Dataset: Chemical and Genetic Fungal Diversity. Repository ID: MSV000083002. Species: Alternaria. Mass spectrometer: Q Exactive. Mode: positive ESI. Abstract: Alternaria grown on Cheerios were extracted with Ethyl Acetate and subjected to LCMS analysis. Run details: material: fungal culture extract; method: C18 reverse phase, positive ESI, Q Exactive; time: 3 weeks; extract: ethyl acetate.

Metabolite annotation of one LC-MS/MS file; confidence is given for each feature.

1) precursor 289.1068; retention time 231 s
91.054 7 C7H7+
93.070 36 C7H9+
97.065 4
103.054 4 C8H7+
121.065 100 C8H9O+
122.068 4
167.034 10 C8H7O4+
193.049 7 C10H9O4+ loss of C6H8O
205.049 12 C11H9O4+ loss of C5H8O
243.101 8 C15H15O3+ loss of CH2O2
247.060 4
247.166 5
271.096 9 C16H15O4+ loss of H2O
289.106 16 C16H17O5+ (precursor)
Identity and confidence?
Composition C16H17O5+; not identified further.

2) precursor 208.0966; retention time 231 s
55.054 31 C4H7+
80.049 19 C5H6N+
83.049 16 C5H7O+
84.960 17
101.060 65 C5H9O2+
108.044 100 C6H6NO+
120.081 41 C8H10N+ loss of C3H4O3
122.060 33 C7H8NO+ loss of C4H6O2
148.075 17 C9H10NO+ loss of C2H4O2
150.091 22 C9H12NO+ loss of C2H2O2
162.091 23 C10H12NO+ loss of CH2O2
167.106 12
180.102 61 C10H14NO2+ loss of CO
208.096 44 C11H14NO3+ (precursor)
What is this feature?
Composition C11H14NO3+; not identified further.
Ranked candidates: 5-[2-formyl-5-(hydroxymethyl)pyrrol-1-yl]pentanoic acid, O=Cc1ccc(CO)n1CCCCC(=O)O as [M+H-H2O]+ (in silico): 0.06; CC(C)C1C(=O)OCc2ccc(C=O)n21 as [M+H]+: 0.06; CC(CC(=O)O)Cn1c(C=O)ccc1CO as [M+H-H2O]+ (in silico): 0.03; something else: 0.85

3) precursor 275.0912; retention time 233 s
197.059 4
198.067 6
201.091 13 C13H13O2+ loss of C2H2O3
211.075 9 C14H11O2+ loss of CH2O2 + H2O
213.091 6 C14H13O2+ loss of CH2O3
215.070 3
229.086 20 C14H13O3+ loss of CH2O2
231.101 4 C14H15O3+ loss of CO2
239.070 14 C15H11O3+ loss of 2 H2O
257.080 100 C15H13O4+ loss of H2O
258.084 8
275.091 46 C15H15O5+ (precursor)
Annotation?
C15H15O5+; most likely C15H14O5 as [M+H]+. No structure assigned. Class: Benzopyrans.
Ranked candidates: Altenuene, COc1cc(O)c2c(c1)C1=CC(O)C(O)CC1(C)OC2=O as [M+H-H2O]+: 0.06; (R)Semivioxanthin, COc1cc(O)c2c(O)c3c(cc2c1)CC(C)OC3=O as [M+H]+: 0.05; COc1cc(O)c2c(c1)C1=CC(=O)CCC1(C)OC2=O as [M+H]+ (in silico): 0.03; something else: 0.86

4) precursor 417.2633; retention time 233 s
69.070 31 C5H9+
81.070 47 C6H9+
93.070 78 C7H9+
95.085 52 C7H11+
105.070 30 C8H9+
107.085 37 C8H11+
113.096 29 C7H13O+
121.101 38
123.080 31 C8H11O+
159.117 45 C12H15+
219.174 100 C15H23O+
232.133 47
381.242 45 C25H33O3+ loss of 2 H2O
399.252 45 C25H35O4+ loss of H2O
Best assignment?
Tentative composition C25H37O5+.

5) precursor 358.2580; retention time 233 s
62.060 5 C2H8NO+
81.070 7 C6H9+
84.081 4 C5H10N+
101.023 5 C4H5O3+
102.091 100 C5H12NO+
103.095 3
123.117 17 C9H15+
128.107 4
358.258 59 C19H36NO5+ (precursor)
Identity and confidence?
Tentative composition C19H36NO5+.
Ranked candidates for C19H35NO5 [M+H]+: CCCCOC(=O)CCC(=O)OC1CC(C)(C)N(CCO)C(C)(C)C1 (in silico): 0.12; something else: 0.88

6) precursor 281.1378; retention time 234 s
57.070 20 C4H9+
59.049 61 C3H7O+
69.070 22 C5H9+
81.070 21 C6H9+
95.085 22 C7H11+
109.065 26 C7H9O+
115.075 52 C6H11O2+
135.080 34 C9H11O+
137.060 100 C8H9O2+
165.054 32 C9H9O3+
167.070 62 C9H11O3+
258.091 23
263.164 21
281.137 28 C15H21O5+ (precursor)
Annotation?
C15H21O5+; most likely C15H20O5 as [M+H]+. No structure assigned.

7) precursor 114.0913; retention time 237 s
67.054 1 C5H7+ loss of CH5NO
68.049 2 C4H6N+ loss of C2H6O
69.034 11 C4H5O+ loss of C2H7N
69.070 7 C5H9+ loss of CH3NO
70.029 1 C3H4NO+ loss of C3H8
70.037 2
70.065 1 C4H8N+ loss of C2H4O
72.081 2 C4H10N+ loss of C2H2O
79.054 5 C6H7+ loss of H2O + NH3
86.060 1 C4H8NO+ loss of C2H4
87.044 1
96.081 4 C6H10N+ loss of H2O
97.065 2 C6H9O+ loss of NH3
114.091 100 C6H12NO+ (precursor)
What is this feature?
Composition C6H12NO+; not identified further.

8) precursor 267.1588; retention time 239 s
57.070 29 C4H9+
95.085 9 C7H11+
109.065 9 C7H9O+
123.080 14 C8H11O+
125.096 10 C8H13O+
151.075 26 C9H11O2+
179.143 58 C12H19O+ loss of C3H4O3
189.127 12 C13H17O+ loss of C2H6O3
205.122 100 C13H17O2+ loss of C2H6O2
206.126 9
207.138 11 C13H19O2+ loss of C2H4O2
221.116 12 C13H17O3+ loss of C2H6O
224.110 11
267.159 14 C15H23O4+ (precursor)
Identity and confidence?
Composition C15H23O4+; not identified further.

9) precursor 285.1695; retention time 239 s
81.070 28 C6H9+
95.085 30 C7H11+
109.065 42 C7H9O+
123.080 36 C8H11O+
125.096 28 C8H13O+
137.132 30 C10H17+
151.075 100 C9H11O2+
151.112 23 C10H15O+
177.127 38 C12H17O+
179.143 100 C12H19O+
207.138 32 C13H19O2+ loss of C2H6O3
211.133 31 C12H19O3+ loss of C3H6O2
237.148 27 C14H21O3+ loss of CH4O2
267.159 98 C15H23O4+ loss of H2O
Which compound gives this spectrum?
Composition C15H25O5+; not identified further.

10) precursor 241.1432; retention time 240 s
57.070 25 C4H9+
85.065 5 C5H9O+
111.080 4
113.060 4 C6H9O2+
125.060 100 C7H9O2+
126.063 4
139.075 3
199.116 5
205.122 8 C13H17O2+ loss of 2 H2O
223.133 39 C13H19O3+ loss of H2O
224.136 3
Annotation?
C13H21O4+; most likely C13H20O4 as [M+H]+. No structure assigned.

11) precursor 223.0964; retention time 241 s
57.070 12 C4H9+
111.044 31 C6H7O2+
121.065 4 C8H9O+
125.060 17 C7H9O2+ loss of C5H6O2
145.065 5 C10H9O+ loss of C2H6O3
147.044 12 C9H7O2+ loss of C3H8O2
177.127 15
179.106 4 C11H15O2+ loss of CO2
181.086 93 C10H13O3+ loss of C2H2O
182.089 5
183.101 9
205.086 5 C12H13O3+ loss of H2O
205.122 9
223.096 100 C12H15O4+ (precursor)
Annotation?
Composition C12H15O4+; not identified further.

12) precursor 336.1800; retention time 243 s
81.070 11 C6H9+
99.080 10 C6H11O+
109.101 10 C8H13+
115.075 8 C6H11O2+
197.055 11
245.117 27 C15H17O3+ loss of C3H9NO2
273.112 100 C16H17O4+ loss of C2H9NO
274.115 10
291.122 44 C16H19O5+ loss of C2H7N
295.092 9
317.138 52
318.140 19
319.114 12
336.182 17 C18H26NO5+ (precursor)
Identity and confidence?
Composition C18H26NO5+; not identified further.
